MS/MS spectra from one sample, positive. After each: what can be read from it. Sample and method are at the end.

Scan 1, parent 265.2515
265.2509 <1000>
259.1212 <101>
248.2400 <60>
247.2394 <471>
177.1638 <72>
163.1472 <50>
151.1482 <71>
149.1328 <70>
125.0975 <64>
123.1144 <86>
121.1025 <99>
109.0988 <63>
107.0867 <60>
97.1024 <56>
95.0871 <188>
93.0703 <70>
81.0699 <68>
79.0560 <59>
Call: Ion formula C18H33O+; adduct and structure open. Retention 8.6 min.

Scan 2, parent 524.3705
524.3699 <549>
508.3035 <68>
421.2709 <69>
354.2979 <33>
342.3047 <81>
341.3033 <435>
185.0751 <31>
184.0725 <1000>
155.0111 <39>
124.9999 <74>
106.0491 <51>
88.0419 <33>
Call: Assigned ions: 421.2709 C21H42O6P+, 341.3033 C21H41O3+, 184.0725 C5H15NO4P+, 124.9999 C2H6O4P+. Ion formula C26H55NO7P+; adduct and structure open. Retention 8.4 min.

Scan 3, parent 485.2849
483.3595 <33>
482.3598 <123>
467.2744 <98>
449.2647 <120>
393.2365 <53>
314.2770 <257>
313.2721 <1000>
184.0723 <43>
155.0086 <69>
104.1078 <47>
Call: Neutral losses: H4O2 (two waters) to 449.2647. Level 3: C22H45O9P | [M+H]+ | LPG 16:0 or isomer. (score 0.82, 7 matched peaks). Retention 8.0 min.

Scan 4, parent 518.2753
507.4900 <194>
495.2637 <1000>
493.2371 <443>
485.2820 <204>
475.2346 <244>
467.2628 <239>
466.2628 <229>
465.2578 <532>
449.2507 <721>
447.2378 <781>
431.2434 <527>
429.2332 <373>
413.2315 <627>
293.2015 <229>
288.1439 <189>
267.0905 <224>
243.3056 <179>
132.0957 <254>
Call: No confident match or formula. Retention 6.6 min.

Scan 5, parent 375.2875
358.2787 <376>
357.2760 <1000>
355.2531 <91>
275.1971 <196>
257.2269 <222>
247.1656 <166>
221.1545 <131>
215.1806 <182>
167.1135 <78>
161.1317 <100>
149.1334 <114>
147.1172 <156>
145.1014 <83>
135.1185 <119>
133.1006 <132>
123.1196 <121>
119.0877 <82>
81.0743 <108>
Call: Ion formula C24H39O3+; adduct and structure open. Retention 7.7 min.

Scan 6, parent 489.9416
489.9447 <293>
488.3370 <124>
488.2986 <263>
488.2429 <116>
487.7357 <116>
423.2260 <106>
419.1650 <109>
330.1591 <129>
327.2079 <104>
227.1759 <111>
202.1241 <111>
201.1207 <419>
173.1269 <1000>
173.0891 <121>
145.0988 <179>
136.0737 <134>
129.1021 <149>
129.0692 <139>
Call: No confident match or formula. Retention 3.8 min.

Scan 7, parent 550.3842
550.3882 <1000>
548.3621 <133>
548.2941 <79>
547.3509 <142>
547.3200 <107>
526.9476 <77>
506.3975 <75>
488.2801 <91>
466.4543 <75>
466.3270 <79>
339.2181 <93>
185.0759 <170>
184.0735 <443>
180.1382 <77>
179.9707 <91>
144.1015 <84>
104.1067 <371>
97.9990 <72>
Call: Level 3: LPC 20:1 | C28H56NO7P | [M+H]+. Retention 8.8 min.

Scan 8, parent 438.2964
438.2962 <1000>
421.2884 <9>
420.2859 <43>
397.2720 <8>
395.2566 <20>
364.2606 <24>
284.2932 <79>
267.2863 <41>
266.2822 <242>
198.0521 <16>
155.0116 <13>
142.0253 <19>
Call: C21H44NO6P, [M+H]+: LPE O-16:1 or an isomer (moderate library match). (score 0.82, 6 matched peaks). Retention 7.9 min.

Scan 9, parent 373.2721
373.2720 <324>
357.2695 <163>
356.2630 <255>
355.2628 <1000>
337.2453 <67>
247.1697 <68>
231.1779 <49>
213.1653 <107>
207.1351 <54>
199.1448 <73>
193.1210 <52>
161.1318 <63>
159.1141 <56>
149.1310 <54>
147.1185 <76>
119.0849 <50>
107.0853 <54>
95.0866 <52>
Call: Ion formula C24H37O3+; adduct and structure open. Class: Steroids and steroid derivatives. Possibly formed in the source. Retention 6.6 min.

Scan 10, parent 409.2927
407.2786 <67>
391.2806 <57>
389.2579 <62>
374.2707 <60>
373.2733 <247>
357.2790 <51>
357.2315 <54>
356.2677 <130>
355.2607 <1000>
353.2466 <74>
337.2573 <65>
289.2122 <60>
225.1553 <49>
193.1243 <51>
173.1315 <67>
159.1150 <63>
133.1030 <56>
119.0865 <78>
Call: Ion formula C24H41O5+; adduct and structure open. Retention 6.0 min.
Structure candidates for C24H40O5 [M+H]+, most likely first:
  Muricholic acid, CC(CCC(=O)O)C1CCC2C3C(O)C(O)C4CC(O)CCC4(C)C3CCC12C: 10%
  cholic acid, CC(CCC(=O)O)C1CCC2C3C(O)CC4CC(O)CCC4(C)C3CC(O)C12C: 4%
  not listed: 86%

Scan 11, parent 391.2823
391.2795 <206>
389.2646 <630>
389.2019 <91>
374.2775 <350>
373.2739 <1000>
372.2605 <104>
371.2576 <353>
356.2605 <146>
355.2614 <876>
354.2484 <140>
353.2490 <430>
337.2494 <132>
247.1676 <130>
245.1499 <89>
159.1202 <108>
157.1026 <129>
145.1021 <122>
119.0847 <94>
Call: Ion formula C24H39O4+; adduct and structure open. Retention 5.1 min.

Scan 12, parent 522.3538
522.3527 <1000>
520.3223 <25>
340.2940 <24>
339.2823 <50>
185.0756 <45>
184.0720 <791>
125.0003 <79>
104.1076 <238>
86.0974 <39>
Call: Peaks explained: 184.0720 C5H15NO4P+, 125.0003 C2H6O4P+, 104.1076 C5H14NO+, 86.0974 C5H12N+. Lipid: LPC 18:1 (C26H52NO7P, [M+H]+). Double-bond position and branching are not determined. Retention 7.9 min.

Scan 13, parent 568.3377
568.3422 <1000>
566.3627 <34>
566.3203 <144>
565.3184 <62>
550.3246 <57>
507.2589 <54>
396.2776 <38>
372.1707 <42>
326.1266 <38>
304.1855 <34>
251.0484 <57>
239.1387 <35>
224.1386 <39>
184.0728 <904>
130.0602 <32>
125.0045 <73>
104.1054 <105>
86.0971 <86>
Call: Fragment formulas: 184.0728 C5H15NO4P+, 104.1054 C5H14NO+, 86.0971 C5H12N+. LPC 22:6, C30H50NO7P, [M+H]+; lysophosphatidylcholine by its class-specific fragments. Retention 7.4 min.

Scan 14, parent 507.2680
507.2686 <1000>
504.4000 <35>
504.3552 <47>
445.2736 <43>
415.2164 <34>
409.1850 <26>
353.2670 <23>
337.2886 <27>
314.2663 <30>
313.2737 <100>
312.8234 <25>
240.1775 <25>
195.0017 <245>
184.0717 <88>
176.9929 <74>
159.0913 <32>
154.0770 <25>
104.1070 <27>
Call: No confident match or formula. Retention 8.0 min.

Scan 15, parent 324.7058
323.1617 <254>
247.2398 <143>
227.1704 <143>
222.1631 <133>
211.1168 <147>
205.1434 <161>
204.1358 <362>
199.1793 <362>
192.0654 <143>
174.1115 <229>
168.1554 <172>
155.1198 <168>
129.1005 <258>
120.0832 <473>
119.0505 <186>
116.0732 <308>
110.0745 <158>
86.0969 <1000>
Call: No confident match or formula. Retention 2.8 min.

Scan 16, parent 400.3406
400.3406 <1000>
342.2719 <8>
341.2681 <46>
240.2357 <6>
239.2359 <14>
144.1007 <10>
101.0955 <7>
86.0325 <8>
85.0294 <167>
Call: Lipid: CAR 16:0 (C23H45NO4, [M+H]+). Retention 8.1 min.

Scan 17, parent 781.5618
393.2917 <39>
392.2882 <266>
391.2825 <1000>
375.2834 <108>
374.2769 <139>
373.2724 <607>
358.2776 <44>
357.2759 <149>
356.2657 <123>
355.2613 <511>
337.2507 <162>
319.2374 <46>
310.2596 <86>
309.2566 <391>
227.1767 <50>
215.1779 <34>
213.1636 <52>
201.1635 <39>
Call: Fragment formulas: 391.2825 C24H39O4+, 373.2724 C24H37O3+, 355.2613 C24H35O2+. Ion formula C48H77O8+; adduct and structure open. Retention 6.4 min.

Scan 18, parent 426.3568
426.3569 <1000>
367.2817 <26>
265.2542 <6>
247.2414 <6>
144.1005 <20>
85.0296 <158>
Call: Lipid: CAR 18:1 (C25H47NO4, [M+H]+). Retention 8.3 min.

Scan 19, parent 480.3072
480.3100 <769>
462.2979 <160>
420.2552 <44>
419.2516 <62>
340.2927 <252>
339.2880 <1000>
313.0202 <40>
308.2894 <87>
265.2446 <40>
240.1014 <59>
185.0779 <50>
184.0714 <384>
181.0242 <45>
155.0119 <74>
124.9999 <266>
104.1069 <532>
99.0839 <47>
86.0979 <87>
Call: Ion formula C23H47NO7P+; adduct and structure open. Retention 7.9 min.

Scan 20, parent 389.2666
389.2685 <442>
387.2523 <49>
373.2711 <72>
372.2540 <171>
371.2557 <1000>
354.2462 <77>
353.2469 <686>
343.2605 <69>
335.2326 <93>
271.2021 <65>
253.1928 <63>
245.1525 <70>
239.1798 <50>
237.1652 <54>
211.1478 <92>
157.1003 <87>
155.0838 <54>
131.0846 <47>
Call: Fragment formulas: 371.2557 C24H35O3+, 353.2469 C24H33O2+. Ion formula C24H37O4+; adduct and structure open. Class: Steroids and steroid derivatives. Retention 4.4 min.

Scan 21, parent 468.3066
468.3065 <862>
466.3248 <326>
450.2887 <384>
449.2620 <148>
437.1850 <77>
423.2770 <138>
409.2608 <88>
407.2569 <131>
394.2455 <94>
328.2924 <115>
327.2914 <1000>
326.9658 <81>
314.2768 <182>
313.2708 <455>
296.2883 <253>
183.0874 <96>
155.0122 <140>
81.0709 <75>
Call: Lipid: LPE 17:0 (C22H46NO7P, [M+H]+). Retention 8.0 min.

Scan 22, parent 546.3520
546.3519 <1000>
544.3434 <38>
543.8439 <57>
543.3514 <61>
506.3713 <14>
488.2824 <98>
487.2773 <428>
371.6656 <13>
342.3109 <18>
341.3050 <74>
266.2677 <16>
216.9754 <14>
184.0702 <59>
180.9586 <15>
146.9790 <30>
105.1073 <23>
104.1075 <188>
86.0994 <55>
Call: Peaks explained: 487.2773 C23H45NaO7P+, 341.3050 C21H41O3+, 104.1075 C5H14NO+. Tentative: LPC 18:0 (C26H54NO7P, [M+Na]+). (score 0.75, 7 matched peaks). Retention 8.6 min.

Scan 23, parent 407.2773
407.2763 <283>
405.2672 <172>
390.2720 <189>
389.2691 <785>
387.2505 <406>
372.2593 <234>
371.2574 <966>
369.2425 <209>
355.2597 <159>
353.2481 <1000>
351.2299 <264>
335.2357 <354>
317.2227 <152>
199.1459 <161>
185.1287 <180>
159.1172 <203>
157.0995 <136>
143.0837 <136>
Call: Ion formula C24H39O5+; adduct and structure open. Retention 5.0 min.

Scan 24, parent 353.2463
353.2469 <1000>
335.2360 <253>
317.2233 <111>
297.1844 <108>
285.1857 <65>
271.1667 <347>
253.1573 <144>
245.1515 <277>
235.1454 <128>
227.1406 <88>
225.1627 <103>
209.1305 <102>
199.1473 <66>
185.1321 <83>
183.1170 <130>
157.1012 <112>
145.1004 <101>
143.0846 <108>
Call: Fragment formulas: 335.2360 C24H31O+, 271.1667 C18H23O2+, 253.1573 C18H21O+, 245.1515 C16H21O2+. Ion formula C24H33O2+; adduct and structure open. Retention 5.3 min.

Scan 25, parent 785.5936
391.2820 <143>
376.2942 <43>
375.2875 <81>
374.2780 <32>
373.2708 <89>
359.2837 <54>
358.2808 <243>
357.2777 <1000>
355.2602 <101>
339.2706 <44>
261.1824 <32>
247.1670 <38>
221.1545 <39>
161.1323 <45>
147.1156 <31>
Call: Assigned ions: 391.2820 C24H39O4+, 373.2708 C24H37O3+, 357.2777 C24H37O2+, 355.2602 C24H35O2+. Ion formula C48H81O8+; adduct and structure open. Class: Steroids and steroid derivatives. Retention 6.1 min.
Structure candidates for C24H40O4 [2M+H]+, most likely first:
  Deoxycholic acid, CC(CCC(=O)O)C1CCC2C3CCC4CC(O)CCC4(C)C3CC(O)C12C: 30%
  ChenoDeoxyCholic acid, CC(CCC(=O)O)C1CCC2C3C(O)CC4CC(O)CCC4(C)C3CCC12C: 13%
  Hyodeoxycholic acid, CC(CCC(=O)O)C1CCC2C3CC(O)C4CC(O)CCC4(C)C3CCC12C: 5%
  CC(CCC(=O)O)C1CCC2C3CCC4CC(O)CCC4(C)C3C(O)CC12C: 4%
  1beta,3alpha-Dihydroxy-5beta-cholan-24-oic Acid, CC(CCC(=O)O)C1CCC2C3CCC4CC(O)CC(O)C4(C)C3CCC12C: 3%
  not listed: 45%

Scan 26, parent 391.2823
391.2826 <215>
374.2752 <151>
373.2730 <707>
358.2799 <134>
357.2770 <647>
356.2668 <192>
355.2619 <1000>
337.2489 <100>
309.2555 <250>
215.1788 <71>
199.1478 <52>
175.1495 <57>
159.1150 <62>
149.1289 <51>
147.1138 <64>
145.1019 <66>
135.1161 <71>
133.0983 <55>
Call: Ion formula C24H39O4+; adduct and structure open. Retention 6.6 min.

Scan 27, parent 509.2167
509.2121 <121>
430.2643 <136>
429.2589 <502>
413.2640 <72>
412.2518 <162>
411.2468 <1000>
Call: Fragments: 429.2589 C24H38NaO5+, 411.2468 C24H36NaO4+. Likely formula C24H38O8S ([M+Na]+, ion C24H38NaO8S+). Retention 4.8 min.
Structure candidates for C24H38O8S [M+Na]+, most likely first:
  CC(CCC(=O)O)C1CCC2C3C(O)CC4CC(OS(=O)(=O)O)CCC4(C)C3CC(=O)C12C (in silico): 13%
  CC(CCC(=O)O)C1CCC2C3C(OS(=O)(=O)O)CC4CC(=O)CCC4(C)C3CC(O)C12C: 13%
  CC(CCC(=O)O)C1CCC2C3C(=O)CC4CC(O)CCC4(C)C3CC(OS(=O)(=O)O)C12C (in silico): 3%
  not listed: 71%

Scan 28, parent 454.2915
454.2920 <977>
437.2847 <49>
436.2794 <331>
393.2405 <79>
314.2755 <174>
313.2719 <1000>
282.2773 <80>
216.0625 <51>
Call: Assigned ions: 436.2794 C21H43NO6P+, 393.2405 C19H38O6P+, 313.2719 C19H37O3+, 282.2773 C18H36NO+. [M+H]+ of LPE 16:0, C21H44NO7P (rule-based lipid annotation). Retention 7.6 min.

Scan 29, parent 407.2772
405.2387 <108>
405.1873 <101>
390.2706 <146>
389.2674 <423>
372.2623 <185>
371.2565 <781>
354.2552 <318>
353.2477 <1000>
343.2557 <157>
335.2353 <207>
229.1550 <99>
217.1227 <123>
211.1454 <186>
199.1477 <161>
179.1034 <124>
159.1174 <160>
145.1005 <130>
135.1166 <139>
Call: Ion formula C24H39O5+; adduct and structure open. Retention 3.9 min.

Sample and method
Sample origin: Mus musculus
Instrument: maXis
Strain: C57Bl/6
Health: T1d, NASH driven HCC
Genotype: Pigr knockout
Treatment: high-fat diet
Antibiotics: none
Material: feces
Time: 6 months
Extract: ethanol-water (9:1)
Method: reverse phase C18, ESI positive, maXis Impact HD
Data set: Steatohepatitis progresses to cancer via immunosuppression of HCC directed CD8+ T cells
